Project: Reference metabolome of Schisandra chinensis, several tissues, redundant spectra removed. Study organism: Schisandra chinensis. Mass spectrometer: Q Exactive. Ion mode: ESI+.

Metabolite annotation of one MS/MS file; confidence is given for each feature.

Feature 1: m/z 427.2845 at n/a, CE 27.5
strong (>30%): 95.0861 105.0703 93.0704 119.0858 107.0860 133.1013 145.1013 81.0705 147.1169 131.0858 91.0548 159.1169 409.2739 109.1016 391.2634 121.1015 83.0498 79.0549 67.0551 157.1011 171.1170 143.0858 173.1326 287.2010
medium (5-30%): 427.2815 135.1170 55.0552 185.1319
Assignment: Ion formula C27H39O4+; adduct and structure open. Confidence 1.00.
Fragment ions: m/z 427.2815 precursor | m/z 409.2739 C27H37O3+ loss of H2O | m/z 391.2634 C27H35O2+ loss of 2 H2O | m/z 287.2010 C19H27O2+ | m/z 185.1319 C14H17+ | m/z 173.1326 C13H17+ | m/z 171.1170 C13H15+ | m/z 159.1169 C12H15+ | m/z 157.1011 C12H13+ | m/z 147.1169 C11H15+ | m/z 145.1013 C11H13+ | m/z 143.0858 C11H11+ | m/z 135.1170 C10H15+ | m/z 133.1013 C10H13+ | m/z 131.0858 C10H11+ | m/z 121.1015 C9H13+ | m/z 119.0858 C9H11+ | m/z 109.1016 C8H13+ | m/z 107.0860 C8H11+ | m/z 105.0703 C8H9+ | m/z 95.0861 C7H11+ | m/z 93.0704 C7H9+ | m/z 91.0548 C7H7+ | m/z 83.0498 C5H7O+ | m/z 81.0705 C6H9+ | m/z 79.0549 C6H7+ | m/z 67.0551 C5H7+ | m/z 55.0552 C4H7+

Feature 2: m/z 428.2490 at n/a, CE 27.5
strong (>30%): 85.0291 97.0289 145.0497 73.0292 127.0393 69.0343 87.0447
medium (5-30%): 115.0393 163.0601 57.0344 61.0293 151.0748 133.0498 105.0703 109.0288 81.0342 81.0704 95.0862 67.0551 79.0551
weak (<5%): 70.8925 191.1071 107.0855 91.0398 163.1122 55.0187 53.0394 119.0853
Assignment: Likely formula C18H34O10 ([M+NH4]+, ion C18H38NO10+). Likely class: Fatty Acyls. Confidence 0.97.
Ranked candidates for C18H34O10 [M+NH4]+: CCCCCCCOC1OC(COC2OCC(O)C(O)C2O)C(O)C(O)C1O (in silico) 20% | not listed 80%
Fragment ions: m/z 191.1071 C12H15O2+ | m/z 163.1122 C11H15O+ | m/z 163.0601 C6H11O5+ | m/z 151.0748 C9H11O2+ | m/z 145.0497 C6H9O4+ | m/z 133.0498 C5H9O4+ | m/z 127.0393 C6H7O3+ | m/z 115.0393 C5H7O3+ | m/z 109.0288 C6H5O2+ | m/z 107.0855 C8H11+ | m/z 105.0703 C8H9+ | m/z 97.0289 C5H5O2+ | m/z 95.0862 C7H11+ | m/z 91.0398 C3H7O3+ | m/z 87.0447 C4H7O2+ | m/z 85.0291 C4H5O2+ | m/z 81.0704 C6H9+ | m/z 81.0342 C5H5O+ | m/z 79.0551 C6H7+ | m/z 73.0292 C3H5O2+ | m/z 69.0343 C4H5O+ | m/z 67.0551 C5H7+ | m/z 61.0293 C2H5O2+ | m/z 57.0344 C3H5O+ | m/z 55.0187 C3H3O+

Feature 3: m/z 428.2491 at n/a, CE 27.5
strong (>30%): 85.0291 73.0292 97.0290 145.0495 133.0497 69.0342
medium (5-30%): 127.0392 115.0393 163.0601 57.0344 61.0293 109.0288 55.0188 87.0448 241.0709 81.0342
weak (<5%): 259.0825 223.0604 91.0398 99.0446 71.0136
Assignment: Likely formula C18H34O10 ([M+NH4]+, ion C18H38NO10+). Likely class: Fatty Acyls. Confidence 1.00.
Ranked candidates for C18H34O10 [M+NH4]+: CCCCCCCOC1OC(COC2OCC(O)C(O)C2O)C(O)C(O)C1O (in silico) 20% | not listed 80%
Fragment ions: m/z 223.0604 C11H11O5+ | m/z 163.0601 C6H11O5+ | m/z 145.0495 C6H9O4+ | m/z 133.0497 C5H9O4+ | m/z 127.0392 C6H7O3+ | m/z 115.0393 C5H7O3+ | m/z 109.0288 C6H5O2+ | m/z 99.0446 C5H7O2+ | m/z 97.0290 C5H5O2+ | m/z 91.0398 C3H7O3+ | m/z 87.0448 C4H7O2+ | m/z 85.0291 C4H5O2+ | m/z 81.0342 C5H5O+ | m/z 73.0292 C3H5O2+ | m/z 69.0342 C4H5O+ | m/z 61.0293 C2H5O2+ | m/z 57.0344 C3H5O+ | m/z 55.0188 C3H3O+

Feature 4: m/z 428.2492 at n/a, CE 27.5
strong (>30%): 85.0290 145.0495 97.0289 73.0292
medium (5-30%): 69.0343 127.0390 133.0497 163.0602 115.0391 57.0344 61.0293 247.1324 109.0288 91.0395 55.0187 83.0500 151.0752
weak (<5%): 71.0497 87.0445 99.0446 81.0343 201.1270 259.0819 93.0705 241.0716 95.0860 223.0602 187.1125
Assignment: Likely formula C18H34O10 ([M+NH4]+, ion C18H38NO10+). Likely class: Fatty Acyls. Confidence 0.98.
Ranked candidates for C18H34O10 [M+NH4]+: CCCCCCCOC1OC(COC2OCC(O)C(O)C2O)C(O)C(O)C1O (in silico) 20% | not listed 80%
Fragment ions: m/z 201.1270 C14H17O+ | m/z 163.0602 C6H11O5+ | m/z 151.0752 C9H11O2+ | m/z 145.0495 C6H9O4+ | m/z 133.0497 C5H9O4+ | m/z 127.0390 C6H7O3+ | m/z 115.0391 C5H7O3+ | m/z 109.0288 C6H5O2+ | m/z 99.0446 C5H7O2+ | m/z 97.0289 C5H5O2+ | m/z 91.0395 C3H7O3+ | m/z 87.0445 C4H7O2+ | m/z 85.0290 C4H5O2+ | m/z 83.0500 C5H7O+ | m/z 81.0343 C5H5O+ | m/z 73.0292 C3H5O2+ | m/z 71.0497 C4H7O+ | m/z 69.0343 C4H5O+ | m/z 61.0293 C2H5O2+ | m/z 57.0344 C3H5O+ | m/z 55.0187 C3H3O+

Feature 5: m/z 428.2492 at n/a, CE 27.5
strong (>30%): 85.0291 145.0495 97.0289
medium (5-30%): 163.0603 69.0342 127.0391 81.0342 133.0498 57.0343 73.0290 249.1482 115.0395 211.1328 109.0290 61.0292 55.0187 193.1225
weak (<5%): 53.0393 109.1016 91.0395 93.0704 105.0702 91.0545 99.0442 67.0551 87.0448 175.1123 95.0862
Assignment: Likely formula C18H34O10 ([M+NH4]+, ion C18H38NO10+). Likely class: Fatty Acyls. Confidence 0.96.
Ranked candidates for C18H34O10 [M+NH4]+: CCCCCCCOC1OC(COC2OCC(O)C(O)C2O)C(O)C(O)C1O (in silico) 20% | not listed 80%
Fragment ions: m/z 249.1482 C15H21O3+ | m/z 211.1328 C12H19O3+ | m/z 193.1225 C12H17O2+ | m/z 163.0603 C6H11O5+ | m/z 145.0495 C6H9O4+ | m/z 133.0498 C5H9O4+ | m/z 127.0391 C6H7O3+ | m/z 115.0395 C5H7O3+ | m/z 109.1016 C8H13+ | m/z 109.0290 C6H5O2+ | m/z 105.0702 C8H9+ | m/z 97.0289 C5H5O2+ | m/z 93.0704 C7H9+ | m/z 91.0395 C3H7O3+ | m/z 85.0291 C4H5O2+ | m/z 81.0342 C5H5O+ | m/z 73.0290 C3H5O2+ | m/z 69.0342 C4H5O+ | m/z 61.0292 C2H5O2+ | m/z 57.0343 C3H5O+ | m/z 55.0187 C3H3O+ | m/z 53.0393 C4H5+

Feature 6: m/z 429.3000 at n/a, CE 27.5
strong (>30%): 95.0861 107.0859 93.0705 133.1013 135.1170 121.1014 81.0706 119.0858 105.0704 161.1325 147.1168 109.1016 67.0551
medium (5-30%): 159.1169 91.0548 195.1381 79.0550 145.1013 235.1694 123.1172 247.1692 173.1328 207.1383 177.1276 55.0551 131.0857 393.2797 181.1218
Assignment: Ion formula C27H41O4+; adduct and structure open. Confidence 1.00.
Fragment ions: m/z 393.2797 C27H37O2+ loss of 2 H2O | m/z 247.1692 C16H23O2+ | m/z 235.1694 C15H23O2+ | m/z 207.1383 C13H19O2+ | m/z 195.1381 C12H19O2+ | m/z 181.1218 C11H17O2+ | m/z 177.1276 C12H17O+ | m/z 173.1328 C13H17+ | m/z 161.1325 C12H17+ | m/z 159.1169 C12H15+ | m/z 147.1168 C11H15+ | m/z 145.1013 C11H13+ | m/z 135.1170 C10H15+ | m/z 133.1013 C10H13+ | m/z 131.0857 C10H11+ | m/z 123.1172 C9H15+ | m/z 121.1014 C9H13+ | m/z 119.0858 C9H11+ | m/z 109.1016 C8H13+ | m/z 107.0859 C8H11+ | m/z 105.0704 C8H9+ | m/z 95.0861 C7H11+ | m/z 93.0705 C7H9+ | m/z 91.0548 C7H7+ | m/z 81.0706 C6H9+ | m/z 79.0550 C6H7+ | m/z 67.0551 C5H7+ | m/z 55.0551 C4H7+

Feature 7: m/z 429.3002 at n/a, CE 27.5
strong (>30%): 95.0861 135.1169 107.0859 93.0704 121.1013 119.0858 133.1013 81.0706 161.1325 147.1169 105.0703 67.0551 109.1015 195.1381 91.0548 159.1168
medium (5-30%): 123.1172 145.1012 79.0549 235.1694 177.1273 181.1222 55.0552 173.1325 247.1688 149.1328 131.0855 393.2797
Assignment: Ion formula C27H41O4+; adduct and structure open. Confidence 1.00.
Fragment ions: m/z 393.2797 C27H37O2+ loss of 2 H2O | m/z 247.1688 C16H23O2+ | m/z 235.1694 C15H23O2+ | m/z 195.1381 C12H19O2+ | m/z 181.1222 C11H17O2+ | m/z 177.1273 C12H17O+ | m/z 173.1325 C13H17+ | m/z 161.1325 C12H17+ | m/z 159.1168 C12H15+ | m/z 149.1328 C11H17+ | m/z 147.1169 C11H15+ | m/z 145.1012 C11H13+ | m/z 135.1169 C10H15+ | m/z 133.1013 C10H13+ | m/z 131.0855 C10H11+ | m/z 123.1172 C9H15+ | m/z 121.1013 C9H13+ | m/z 119.0858 C9H11+ | m/z 109.1015 C8H13+ | m/z 107.0859 C8H11+ | m/z 105.0703 C8H9+ | m/z 95.0861 C7H11+ | m/z 93.0704 C7H9+ | m/z 91.0548 C7H7+ | m/z 81.0706 C6H9+ | m/z 79.0549 C6H7+ | m/z 67.0551 C5H7+ | m/z 55.0552 C4H7+

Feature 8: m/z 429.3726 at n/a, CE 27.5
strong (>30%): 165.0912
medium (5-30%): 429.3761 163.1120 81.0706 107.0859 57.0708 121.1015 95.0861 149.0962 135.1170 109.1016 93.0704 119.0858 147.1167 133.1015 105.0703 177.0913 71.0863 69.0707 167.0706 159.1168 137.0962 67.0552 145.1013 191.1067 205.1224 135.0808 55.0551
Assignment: Ion formula C29H49O2+; adduct and structure open. Confidence 1.00.
Ranked candidates for C29H50O3 [M+H-H2O]+: Tocopherylquinone, CC1=C(C)C(=O)C(CCC(C)(O)CCCC(C)CCCC(C)CCCC(C)C)=C(C)C1=O 12% | docosyl 4-hydroxybenzoate, CCCCCCCCCCCCCCCCCCCCCCOC(=O)c1ccc(O)cc1 3% | not listed 85%
Fragment ions: m/z 429.3761 precursor | m/z 205.1224 C13H17O2+ | m/z 191.1067 C12H15O2+ | m/z 177.0913 C11H13O2+ | m/z 165.0912 C10H13O2+ | m/z 163.1120 C11H15O+ | m/z 159.1168 C12H15+ | m/z 149.0962 C10H13O+ | m/z 147.1167 C11H15+ | m/z 145.1013 C11H13+ | m/z 137.0962 C9H13O+ | m/z 135.1170 C10H15+ | m/z 135.0808 C9H11O+ | m/z 133.1015 C10H13+ | m/z 121.1015 C9H13+ | m/z 119.0858 C9H11+ | m/z 109.1016 C8H13+ | m/z 107.0859 C8H11+ | m/z 105.0703 C8H9+ | m/z 95.0861 C7H11+ | m/z 93.0704 C7H9+ | m/z 81.0706 C6H9+ | m/z 71.0863 C5H11+ | m/z 69.0707 C5H9+ | m/z 67.0552 C5H7+ | m/z 57.0708 C4H9+ | m/z 55.0551 C4H7+

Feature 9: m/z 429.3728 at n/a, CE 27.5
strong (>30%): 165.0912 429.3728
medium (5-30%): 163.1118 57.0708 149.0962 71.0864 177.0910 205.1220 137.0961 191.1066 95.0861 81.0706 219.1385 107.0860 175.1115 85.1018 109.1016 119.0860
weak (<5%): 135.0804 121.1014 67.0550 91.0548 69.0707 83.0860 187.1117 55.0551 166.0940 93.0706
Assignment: Ion formula C29H49O2+; adduct and structure open. Likely class: Prenol lipids. Confidence 0.99.
Ranked candidates: Cc1c(C)c2c(c(C)c1O)C=CC(C)(CCCC(C)CCCC(C)CCCC(C)C)O2 as [M+H]+ 12% | Tocopherylquinone, CC1=C(C)C(=O)C(CCC(C)(O)CCCC(C)CCCC(C)CCCC(C)C)=C(C)C1=O as [M+H-H2O]+ 9% | Cc1c(C)c2c(c(C)c1O)CCC(C)(CCCC(C)CCCC(C)CCCC(C)(C)O)O2 as [M+H-H2O]+ 4% | 13-hydroxy-alpha-tocopherol, Cc1c(C)c2c(c(C)c1O)CCC(C)(CCCC(C)CCCC(C)CCCC(C)CO)O2 as [M+H-H2O]+ 3% | not listed 72%
Fragment ions: m/z 429.3728 precursor | m/z 219.1385 C14H19O2+ | m/z 205.1220 C13H17O2+ | m/z 191.1066 C12H15O2+ | m/z 177.0910 C11H13O2+ | m/z 175.1115 C12H15O+ | m/z 165.0912 C10H13O2+ | m/z 163.1118 C11H15O+ | m/z 149.0962 C10H13O+ | m/z 137.0961 C9H13O+ | m/z 135.0804 C9H11O+ | m/z 121.1014 C9H13+ | m/z 119.0860 C9H11+ | m/z 109.1016 C8H13+ | m/z 107.0860 C8H11+ | m/z 95.0861 C7H11+ | m/z 91.0548 C7H7+ | m/z 85.1018 C6H13+ | m/z 81.0706 C6H9+ | m/z 71.0864 C5H11+ | m/z 69.0707 C5H9+ | m/z 67.0550 C5H7+ | m/z 57.0708 C4H9+

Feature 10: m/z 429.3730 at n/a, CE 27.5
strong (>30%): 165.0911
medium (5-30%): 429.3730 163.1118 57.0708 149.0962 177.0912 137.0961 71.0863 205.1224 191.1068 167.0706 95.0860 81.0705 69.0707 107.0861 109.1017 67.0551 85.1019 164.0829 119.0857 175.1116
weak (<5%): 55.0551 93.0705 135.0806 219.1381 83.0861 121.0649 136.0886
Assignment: Ion formula C29H49O2+; adduct and structure open. Likely class: Prenol lipids. Confidence 0.98.
Ranked candidates for C29H48O2 [M+H]+: Cc1c(C)c2c(c(C)c1O)CCC(C)(C=CCC(C)CCCC(C)CCCC(C)C)O2 26% | not listed 74%
Fragment ions: m/z 429.3730 precursor | m/z 219.1381 C14H19O2+ | m/z 205.1224 C13H17O2+ | m/z 191.1068 C12H15O2+ | m/z 177.0912 C11H13O2+ | m/z 175.1116 C12H15O+ | m/z 165.0911 C10H13O2+ | m/z 163.1118 C11H15O+ | m/z 149.0962 C10H13O+ | m/z 137.0961 C9H13O+ | m/z 135.0806 C9H11O+ | m/z 119.0857 C9H11+ | m/z 109.1017 C8H13+ | m/z 107.0861 C8H11+ | m/z 95.0860 C7H11+ | m/z 93.0705 C7H9+ | m/z 85.1019 C6H13+ | m/z 83.0861 C6H11+ | m/z 81.0705 C6H9+ | m/z 71.0863 C5H11+ | m/z 69.0707 C5H9+ | m/z 67.0551 C5H7+ | m/z 57.0708 C4H9+ | m/z 55.0551 C4H7+

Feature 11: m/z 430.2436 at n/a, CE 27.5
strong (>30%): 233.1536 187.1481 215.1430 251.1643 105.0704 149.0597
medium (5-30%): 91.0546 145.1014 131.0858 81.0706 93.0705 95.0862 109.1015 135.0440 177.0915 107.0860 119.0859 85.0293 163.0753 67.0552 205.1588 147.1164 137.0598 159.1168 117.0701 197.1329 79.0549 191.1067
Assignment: Likely formula C21H32O8 ([M+NH4]+, ion C21H36NO8+). Likely class: Prenol lipids. Confidence 0.94.
Fragment ions: m/z 251.1643 C15H23O3+ | m/z 233.1536 C15H21O2+ | m/z 215.1430 C15H19O+ | m/z 205.1588 C14H21O+ | m/z 197.1329 C15H17+ | m/z 191.1067 C12H15O2+ | m/z 187.1481 C14H19+ | m/z 177.0915 C11H13O2+ | m/z 163.0753 C10H11O2+ | m/z 159.1168 C12H15+ | m/z 149.0597 C9H9O2+ | m/z 147.1164 C11H15+ | m/z 145.1014 C11H13+ | m/z 137.0598 C8H9O2+ | m/z 135.0440 C8H7O2+ | m/z 131.0858 C10H11+ | m/z 119.0859 C9H11+ | m/z 117.0701 C9H9+ | m/z 109.1015 C8H13+ | m/z 107.0860 C8H11+ | m/z 105.0704 C8H9+ | m/z 95.0862 C7H11+ | m/z 93.0705 C7H9+ | m/z 91.0546 C7H7+ | m/z 85.0293 C4H5O2+ | m/z 81.0706 C6H9+ | m/z 79.0549 C6H7+ | m/z 67.0552 C5H7+

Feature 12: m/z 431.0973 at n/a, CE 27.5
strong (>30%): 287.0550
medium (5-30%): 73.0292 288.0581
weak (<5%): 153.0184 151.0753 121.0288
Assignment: Ion formula C21H19O10+; adduct and structure open. Likely class: Flavonoids. Confidence 1.00.
Fragment ions: m/z 287.0550 C15H11O6+ | m/z 153.0184 C7H5O4+ | m/z 151.0753 C9H11O2+ | m/z 73.0292 C3H5O2+

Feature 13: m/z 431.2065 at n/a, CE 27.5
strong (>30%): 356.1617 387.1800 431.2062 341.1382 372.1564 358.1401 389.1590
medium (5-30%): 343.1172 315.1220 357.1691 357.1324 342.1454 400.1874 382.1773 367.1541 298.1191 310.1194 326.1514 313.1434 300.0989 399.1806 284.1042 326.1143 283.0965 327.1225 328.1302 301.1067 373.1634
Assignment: Ion formula C24H31O7+; adduct and structure open. Confidence 0.99.
Fragment ions: m/z 431.2062 precursor | m/z 400.1874 C23H28O6+• | m/z 399.1806 C23H27O6+ loss of CH4O | m/z 389.1590 C21H25O7+ loss of C3H6 | m/z 387.1800 C22H27O6+ loss of C2H4O | m/z 382.1773 C23H26O5+• | m/z 372.1564 C21H24O6+• | m/z 367.1541 C22H23O5+ loss of C2H8O2 | m/z 356.1617 C21H24O5+• | m/z 343.1172 C19H19O6+ loss of C5H12O | m/z 341.1382 C20H21O5+ loss of C4H10O2 | m/z 328.1302 C19H20O5+• | m/z 327.1225 C19H19O5+ | m/z 326.1514 C20H22O4+• | m/z 313.1434 C19H21O4+ | m/z 301.1067 C17H17O5+ | m/z 300.0989 C17H16O5+• | m/z 284.1042 C17H16O4+• | m/z 283.0965 C17H15O4+

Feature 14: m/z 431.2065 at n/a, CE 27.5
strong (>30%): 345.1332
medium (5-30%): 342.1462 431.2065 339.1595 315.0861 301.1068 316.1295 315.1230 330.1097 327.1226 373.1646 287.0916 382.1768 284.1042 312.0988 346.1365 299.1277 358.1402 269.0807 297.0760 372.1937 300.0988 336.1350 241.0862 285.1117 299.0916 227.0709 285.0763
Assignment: Likely formula C24H30O7 ([M+H]+, ion C24H31O7+). Likely class: Tannins. Confidence 0.75.
Ranked candidates for C24H30O7 [M+H]+: Schisanlignone A, COc1cc2c(c(OC)c1OC)-c1c(cc(OC)c(OC)c1OC)C(=O)C(C)C(C)C2 27% | C=C1Cc2cc(OC)c(OC)c(OC)c2-c2c(cc(OC)c(OC)c2OC)CC1(C)O 7% | Kadsulignan N, COc1cc2c(c(OC)c1OC)-c1c(cc(OC)c(OC)c1OC)C1OC2C(C)C1C 4% | not listed 62%
Fragment ions: m/z 431.2065 precursor | m/z 373.1646 C21H25O6+ loss of C3H6O | m/z 345.1332 C19H21O6+ loss of C5H10O | m/z 342.1462 C20H22O5+• | m/z 339.1595 C21H23O4+ loss of C3H8O3 | m/z 330.1097 C18H18O6+• | m/z 327.1226 C19H19O5+ | m/z 315.1230 C18H19O5+ | m/z 315.0861 C17H15O6+ | m/z 301.1068 C17H17O5+ | m/z 299.1277 C18H19O4+ | m/z 299.0916 C17H15O5+ | m/z 287.0916 C16H15O5+ | m/z 285.1117 C17H17O4+ | m/z 285.0763 C16H13O5+ | m/z 284.1042 C17H16O4+• | m/z 269.0807 C16H13O4+ | m/z 241.0862 C15H13O3+ | m/z 227.0709 C14H11O3+

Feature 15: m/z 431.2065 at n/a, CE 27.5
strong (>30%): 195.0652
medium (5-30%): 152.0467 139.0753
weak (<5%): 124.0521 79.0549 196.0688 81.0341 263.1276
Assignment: Ion formula probably C24H31O7+. Confidence 0.75.
Fragment ions: m/z 195.0652 C10H11O4+ | m/z 139.0753 C8H11O2+

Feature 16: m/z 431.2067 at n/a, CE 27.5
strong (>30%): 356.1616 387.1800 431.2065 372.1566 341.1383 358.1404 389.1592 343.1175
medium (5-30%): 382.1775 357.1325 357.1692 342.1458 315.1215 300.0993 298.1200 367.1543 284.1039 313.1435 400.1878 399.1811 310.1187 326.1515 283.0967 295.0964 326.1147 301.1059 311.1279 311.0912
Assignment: Ion formula C24H31O7+; adduct and structure open. Confidence 0.99.
Fragment ions: m/z 431.2065 precursor | m/z 400.1878 C23H28O6+• | m/z 399.1811 C23H27O6+ loss of CH4O | m/z 389.1592 C21H25O7+ loss of C3H6 | m/z 387.1800 C22H27O6+ loss of C2H4O | m/z 382.1775 C23H26O5+• | m/z 372.1566 C21H24O6+• | m/z 367.1543 C22H23O5+ loss of C2H8O2 | m/z 357.1692 C21H25O5+ loss of C3H6O2 | m/z 356.1616 C21H24O5+• | m/z 343.1175 C19H19O6+ loss of C5H12O | m/z 342.1458 C20H22O5+• | m/z 341.1383 C20H21O5+ loss of C4H10O2 | m/z 326.1515 C20H22O4+• | m/z 326.1147 C19H18O5+• | m/z 313.1435 C19H21O4+ | m/z 311.1279 C19H19O4+ | m/z 300.0993 C17H16O5+• | m/z 298.1200 C18H18O4+• | m/z 284.1039 C17H16O4+• | m/z 283.0967 C17H15O4+

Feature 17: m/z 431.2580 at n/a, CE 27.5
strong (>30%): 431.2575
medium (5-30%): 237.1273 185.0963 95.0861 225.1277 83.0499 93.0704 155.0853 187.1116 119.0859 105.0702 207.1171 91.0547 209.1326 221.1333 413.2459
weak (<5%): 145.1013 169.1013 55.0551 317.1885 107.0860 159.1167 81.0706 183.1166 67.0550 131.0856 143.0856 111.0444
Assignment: Ion formula probably C29H35O3+. Confidence 0.58.
Fragment ions: m/z 431.2575 precursor | m/z 237.1273 C17H17O+ | m/z 225.1277 C16H17O+ | m/z 221.1333 C17H17+ | m/z 209.1326 C16H17+ | m/z 207.1171 C16H15+ | m/z 187.1116 C13H15O+ | m/z 185.0963 C13H13O+ | m/z 183.1166 C14H15+ | m/z 169.1013 C13H13+ | m/z 159.1167 C12H15+ | m/z 155.0853 C12H11+ | m/z 145.1013 C11H13+ | m/z 143.0856 C11H11+ | m/z 131.0856 C10H11+ | m/z 119.0859 C9H11+ | m/z 111.0444 C6H7O2+ | m/z 107.0860 C8H11+ | m/z 105.0702 C8H9+ | m/z 95.0861 C7H11+ | m/z 93.0704 C7H9+ | m/z 91.0547 C7H7+ | m/z 83.0499 C5H7O+ | m/z 81.0706 C6H9+ | m/z 67.0550 C5H7+ | m/z 55.0551 C4H7+

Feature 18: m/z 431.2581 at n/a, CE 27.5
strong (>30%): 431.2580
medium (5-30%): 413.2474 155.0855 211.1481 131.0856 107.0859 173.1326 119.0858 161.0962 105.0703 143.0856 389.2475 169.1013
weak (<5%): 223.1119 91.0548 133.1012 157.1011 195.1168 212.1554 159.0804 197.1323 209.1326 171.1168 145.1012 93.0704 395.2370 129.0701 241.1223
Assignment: Ion formula probably C29H35O3+. Confidence 0.79.
Fragment ions: m/z 431.2580 precursor | m/z 413.2474 C29H33O2+ loss of H2O | m/z 395.2370 C29H31O+ loss of 2 H2O | m/z 389.2475 C27H33O2+ loss of C2H2O | m/z 241.1223 C16H17O2+ | m/z 223.1119 C16H15O+ | m/z 212.1554 C16H20+• | m/z 211.1481 C16H19+ | m/z 209.1326 C16H17+ | m/z 197.1323 C15H17+ | m/z 195.1168 C15H15+ | m/z 173.1326 C13H17+ | m/z 171.1168 C13H15+ | m/z 169.1013 C13H13+ | m/z 161.0962 C11H13O+ | m/z 159.0804 C11H11O+ | m/z 157.1011 C12H13+ | m/z 155.0855 C12H11+ | m/z 145.1012 C11H13+ | m/z 143.0856 C11H11+ | m/z 133.1012 C10H13+ | m/z 131.0856 C10H11+ | m/z 129.0701 C10H9+ | m/z 119.0858 C9H11+ | m/z 107.0859 C8H11+ | m/z 105.0703 C8H9+ | m/z 93.0704 C7H9+ | m/z 91.0548 C7H7+

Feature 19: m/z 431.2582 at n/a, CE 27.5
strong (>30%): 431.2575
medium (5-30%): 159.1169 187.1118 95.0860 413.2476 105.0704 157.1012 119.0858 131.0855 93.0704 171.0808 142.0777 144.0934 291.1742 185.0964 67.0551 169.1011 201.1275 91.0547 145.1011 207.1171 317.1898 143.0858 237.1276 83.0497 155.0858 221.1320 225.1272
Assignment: Ion formula probably C29H35O3+. Confidence 0.63.
Fragment ions: m/z 431.2575 precursor | m/z 413.2476 C29H33O2+ loss of H2O | m/z 317.1898 C23H25O+ | m/z 291.1742 C21H23O+ | m/z 237.1276 C17H17O+ | m/z 225.1272 C16H17O+ | m/z 221.1320 C17H17+ | m/z 207.1171 C16H15+ | m/z 201.1275 C14H17O+ | m/z 187.1118 C13H15O+ | m/z 185.0964 C13H13O+ | m/z 171.0808 C12H11O+ | m/z 169.1011 C13H13+ | m/z 159.1169 C12H15+ | m/z 157.1012 C12H13+ | m/z 155.0858 C12H11+ | m/z 145.1011 C11H13+ | m/z 144.0934 C11H12+• | m/z 143.0858 C11H11+ | m/z 142.0777 C11H10+• | m/z 131.0855 C10H11+ | m/z 119.0858 C9H11+ | m/z 105.0704 C8H9+ | m/z 95.0860 C7H11+ | m/z 93.0704 C7H9+ | m/z 91.0547 C7H7+ | m/z 83.0497 C5H7O+ | m/z 67.0551 C5H7+

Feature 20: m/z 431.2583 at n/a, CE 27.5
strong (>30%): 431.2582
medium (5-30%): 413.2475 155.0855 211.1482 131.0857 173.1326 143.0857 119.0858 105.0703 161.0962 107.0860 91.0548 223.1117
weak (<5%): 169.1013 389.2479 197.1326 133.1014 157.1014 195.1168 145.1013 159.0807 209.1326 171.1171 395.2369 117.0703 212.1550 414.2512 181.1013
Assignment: Ion formula probably C29H35O3+. Confidence 0.79.
Fragment ions: m/z 431.2582 precursor | m/z 413.2475 C29H33O2+ loss of H2O | m/z 395.2369 C29H31O+ loss of 2 H2O | m/z 389.2479 C27H33O2+ loss of C2H2O | m/z 223.1117 C16H15O+ | m/z 211.1482 C16H19+ | m/z 209.1326 C16H17+ | m/z 197.1326 C15H17+ | m/z 195.1168 C15H15+ | m/z 181.1013 C14H13+ | m/z 173.1326 C13H17+ | m/z 171.1171 C13H15+ | m/z 169.1013 C13H13+ | m/z 161.0962 C11H13O+ | m/z 159.0807 C11H11O+ | m/z 157.1014 C12H13+ | m/z 155.0855 C12H11+ | m/z 145.1013 C11H13+ | m/z 143.0857 C11H11+ | m/z 133.1014 C10H13+ | m/z 131.0857 C10H11+ | m/z 119.0858 C9H11+ | m/z 117.0703 C9H9+ | m/z 107.0860 C8H11+ | m/z 105.0703 C8H9+ | m/z 91.0548 C7H7+

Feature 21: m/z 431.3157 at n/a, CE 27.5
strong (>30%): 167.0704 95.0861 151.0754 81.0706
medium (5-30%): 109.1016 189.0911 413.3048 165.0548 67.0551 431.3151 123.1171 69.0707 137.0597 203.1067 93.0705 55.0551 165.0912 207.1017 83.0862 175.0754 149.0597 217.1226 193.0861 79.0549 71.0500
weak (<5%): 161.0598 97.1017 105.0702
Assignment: Ion formula C27H43O4+; adduct and structure open. Confidence 0.98.
Fragment ions: m/z 431.3151 precursor | m/z 413.3048 C27H41O3+ loss of H2O | m/z 217.1226 C14H17O2+ | m/z 207.1017 C12H15O3+ | m/z 203.1067 C13H15O2+ | m/z 193.0861 C11H13O3+ | m/z 189.0911 C12H13O2+ | m/z 175.0754 C11H11O2+ | m/z 167.0704 C9H11O3+ | m/z 165.0912 C10H13O2+ | m/z 165.0548 C9H9O3+ | m/z 161.0598 C10H9O2+ | m/z 151.0754 C9H11O2+ | m/z 149.0597 C9H9O2+ | m/z 137.0597 C8H9O2+ | m/z 123.1171 C9H15+ | m/z 109.1016 C8H13+ | m/z 105.0702 C8H9+ | m/z 97.1017 C7H13+ | m/z 95.0861 C7H11+ | m/z 93.0705 C7H9+ | m/z 83.0862 C6H11+ | m/z 81.0706 C6H9+ | m/z 79.0549 C6H7+ | m/z 71.0500 C4H7O+ | m/z 69.0707 C5H9+ | m/z 67.0551 C5H7+ | m/z 55.0551 C4H7+

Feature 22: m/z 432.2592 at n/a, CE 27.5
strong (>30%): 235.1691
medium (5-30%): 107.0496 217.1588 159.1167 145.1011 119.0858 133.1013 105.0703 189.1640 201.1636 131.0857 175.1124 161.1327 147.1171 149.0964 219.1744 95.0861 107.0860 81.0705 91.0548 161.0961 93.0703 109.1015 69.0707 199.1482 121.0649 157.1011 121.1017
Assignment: Likely formula C21H34O8 ([M+NH4]+, ion C21H38NO8+). Likely class: Prenol lipids. Confidence 1.00.
Fragment ions: m/z 235.1691 C15H23O2+ | m/z 219.1744 C15H23O+ | m/z 217.1588 C15H21O+ | m/z 201.1636 C15H21+ | m/z 199.1482 C15H19+ | m/z 189.1640 C14H21+ | m/z 175.1124 C12H15O+ | m/z 161.1327 C12H17+ | m/z 161.0961 C11H13O+ | m/z 159.1167 C12H15+ | m/z 157.1011 C12H13+ | m/z 149.0964 C10H13O+ | m/z 147.1171 C11H15+ | m/z 145.1011 C11H13+ | m/z 133.1013 C10H13+ | m/z 131.0857 C10H11+ | m/z 121.1017 C9H13+ | m/z 121.0649 C8H9O+ | m/z 119.0858 C9H11+ | m/z 109.1015 C8H13+ | m/z 107.0860 C8H11+ | m/z 107.0496 C7H7O+ | m/z 105.0703 C8H9+ | m/z 95.0861 C7H11+ | m/z 93.0703 C7H9+ | m/z 91.0548 C7H7+ | m/z 81.0705 C6H9+ | m/z 69.0707 C5H9+
